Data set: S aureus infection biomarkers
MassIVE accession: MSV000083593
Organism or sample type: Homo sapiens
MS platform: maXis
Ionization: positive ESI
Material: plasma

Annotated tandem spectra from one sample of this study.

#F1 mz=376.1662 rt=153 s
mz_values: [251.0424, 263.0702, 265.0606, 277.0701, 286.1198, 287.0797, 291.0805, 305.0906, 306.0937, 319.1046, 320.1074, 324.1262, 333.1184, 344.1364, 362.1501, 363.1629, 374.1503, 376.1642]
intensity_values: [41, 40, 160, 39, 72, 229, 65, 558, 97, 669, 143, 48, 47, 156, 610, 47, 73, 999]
annotation: ["C11H8FN2O4+", "C14H12FO4+", "C12H10FN2O4+", null, "C17H17FNO2+ (C2H6N2O2 lost)", "C15H12FN2O3+ (C4H11NO lost)", null, "C15H14FN2O4+ (C4H9N lost)", null, "C16H16FN2O4+ (C3H7N lost)", null, null, null, "C18H19FN3O3+ (CH4O lost)", "C18H21FN3O4+ (CH2 lost)", null, null, "C19H23FN3O4+ precursor"]
Ion C19H23FN3O4+, likely [M+H]+ of C19H22FN3O4; structure open. Likely class: Quinolines and derivatives. Estimated probability 0.92.
Candidates for C19H22FN3O4 [M+H]+, with the chance of each: Ofloxacin methyl ester, COC(=O)c1cn2c3c(c(N4CCN(C)CC4)c(F)cc3c1=O)OCC2C (0.34); Gatifloxacin, COc1c(N2CCNC(C)C2)c(F)cc2c(=O)c(C(=O)O)cn(C3CC3)c12 (0.05); COC(=O)c1cn(C2CC2)c2c(O)c(N3CCNC(C)C3)c(F)cc2c1=O (in silico) (0.04); not listed (0.57)

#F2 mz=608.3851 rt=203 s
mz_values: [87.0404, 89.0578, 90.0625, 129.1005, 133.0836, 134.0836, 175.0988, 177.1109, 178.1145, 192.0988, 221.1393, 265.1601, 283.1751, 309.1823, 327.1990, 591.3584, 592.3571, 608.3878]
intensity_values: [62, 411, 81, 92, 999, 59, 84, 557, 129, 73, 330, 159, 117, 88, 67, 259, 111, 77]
annotation: [null, "C4H9O2+", null, null, "C6H13O3+", null, null, "C8H17O4+", null, "C11H14NO2+", null, null, null, "C21H25O2+", "C14H31O8+", "C26H55O14+ (NH3 lost)", null, null]
Ion formula C26H58NO14+; adduct and structure open. Likely class: Organooxygen compounds. Estimated probability 1.00.

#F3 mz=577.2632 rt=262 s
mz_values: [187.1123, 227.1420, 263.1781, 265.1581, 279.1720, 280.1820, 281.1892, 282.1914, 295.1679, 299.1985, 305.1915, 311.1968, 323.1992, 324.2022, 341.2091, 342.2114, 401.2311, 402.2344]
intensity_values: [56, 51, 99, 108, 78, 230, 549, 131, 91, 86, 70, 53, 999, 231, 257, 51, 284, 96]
annotation: [null, "C16H19O+", "C20H23+", "C19H21O+", "C20H23O+", null, "C20H25O+", null, "C20H23O2+", "C20H27O2+", "C15H29O6+", "C21H27O2+", "C22H27O2+", null, "C22H29O3+", null, "C24H33O5+", null]
Ion C30H41O11+, likely [M+H]+ of C30H40O11; structure open. Likely class: Steroids and steroid derivatives. Estimated probability 0.90.

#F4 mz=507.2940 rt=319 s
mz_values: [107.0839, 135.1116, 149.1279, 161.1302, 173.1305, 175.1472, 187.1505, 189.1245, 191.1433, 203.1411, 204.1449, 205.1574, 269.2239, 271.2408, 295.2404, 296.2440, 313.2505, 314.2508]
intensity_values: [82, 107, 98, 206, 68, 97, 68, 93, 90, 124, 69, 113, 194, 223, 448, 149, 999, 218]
annotation: ["C8H11+", null, null, "C12H17+", "C13H17+", "C13H19+", null, "C13H17O+", null, "C14H19O+", null, "C14H21O+", "C20H29+", "C20H31+", "C22H31+", null, "C22H33O+", null]
Ion formula C28H43O8+; adduct and structure open. Estimated probability 0.91.

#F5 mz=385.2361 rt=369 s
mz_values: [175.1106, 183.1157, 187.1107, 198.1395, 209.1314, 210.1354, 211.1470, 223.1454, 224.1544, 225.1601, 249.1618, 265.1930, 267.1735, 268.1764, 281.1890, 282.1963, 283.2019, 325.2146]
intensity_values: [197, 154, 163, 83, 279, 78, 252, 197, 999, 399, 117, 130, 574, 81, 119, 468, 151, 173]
annotation: ["C12H15O+", "C14H15+", "C13H15O+", null, "C16H17+", null, "C16H19+", "C17H19+", null, null, "C19H21+", "C20H25+", "C19H23O+", null, "C20H25O+", null, null, "C22H29O2+ (C2H4O2 lost)"]
Neutral formula C24H32O4 ([M+H]+); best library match Megestrol acetate, SMILES CC(=O)OC1(C(C)=O)CCC2C3C=C(C)C4=CC(=O)CCC4(C)C3CCC21C. The isomer CC(=O)OC1(C(C)=O)CCC2C3=CC(C)=C4CC(=O)CCC4(C)C3CCC21C fits about as well.

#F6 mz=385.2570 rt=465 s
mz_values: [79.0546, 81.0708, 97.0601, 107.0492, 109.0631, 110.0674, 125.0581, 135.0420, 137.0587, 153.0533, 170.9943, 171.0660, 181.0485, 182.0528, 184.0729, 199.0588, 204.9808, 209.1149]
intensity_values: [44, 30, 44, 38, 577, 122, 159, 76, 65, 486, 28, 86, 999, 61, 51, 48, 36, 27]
annotation: ["C6H7+", null, null, null, "C7H9O+", null, "C7H9O2+", "C8H7O2+", "C8H9O2+", "C8H9O3+", null, null, "C9H9O4+", null, null, "C9H11O5+", null, null]
Ion C21H37O6+, likely [M+H]+ of C21H36O6; structure open. Estimated probability 0.95.
Candidates for C21H36O6 [M+H]+, with the chance of each: tributyl cyclohexane-1,2,3-tricarboxylate, CCCCOC(=O)C1CCCC(C(=O)OCCCC)C1C(=O)OCCCC (0.22); tributyl cyclohexane-1,2,4-tricarboxylate, CCCCOC(=O)C1CCC(C(=O)OCCCC)C(C(=O)OCCCC)C1 (0.15); tris(2-methylpropyl) cyclohexane-1,2,3-tricarboxylate, CC(C)COC(=O)C1CCCC(C(=O)OCC(C)C)C1C(=O)OCC(C)C (0.09); tributyl cyclohexane-1,3,5-tricarboxylate, CCCCOC(=O)C1CC(C(=O)OCCCC)CC(C(=O)OCCCC)C1 (0.06); tris(2-methylpropyl) cyclohexane-1,2,4-tricarboxylate, CC(C)COC(=O)C1CCC(C(=O)OCC(C)C)C(C(=O)OCC(C)C)C1 (0.06); not listed (0.42)
